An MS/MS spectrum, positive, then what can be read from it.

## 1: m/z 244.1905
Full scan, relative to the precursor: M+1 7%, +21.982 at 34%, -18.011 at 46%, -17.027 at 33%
53.039;21% = C4H5+
55.055;35% = C4H7+
66.074;20%
67.054;59% = C5H7+
69.070;27% = C5H9+
79.054;25% = C6H7+
81.070;100% = C6H9+
83.086;23% = C6H11+
91.054;36% = C7H7+
91.999;43%
92.005;89%
109.101;25% = C8H13+
123.117;67% = C9H15+
164.162;28%
226.180;81% = C13H24NO2+
Assignment: The ion is C13H26NO3+. Confidence 1.00. It comes off at 1.0 min. Energy setting: 53.

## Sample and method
Source: Mus musculus
Instrument: Thermo Q Exactive Orbitrap
Run details: time: 4 h after injection; material: duodenum intestinal content; dose: 3 µg per mouse; treatment: intracerebroventricular leptin; chromatography: HILIC; Merck SeQuant ZIC-HILIC (150 x 2.1 mm, 5 µm); sample source: Intestinal content
Title: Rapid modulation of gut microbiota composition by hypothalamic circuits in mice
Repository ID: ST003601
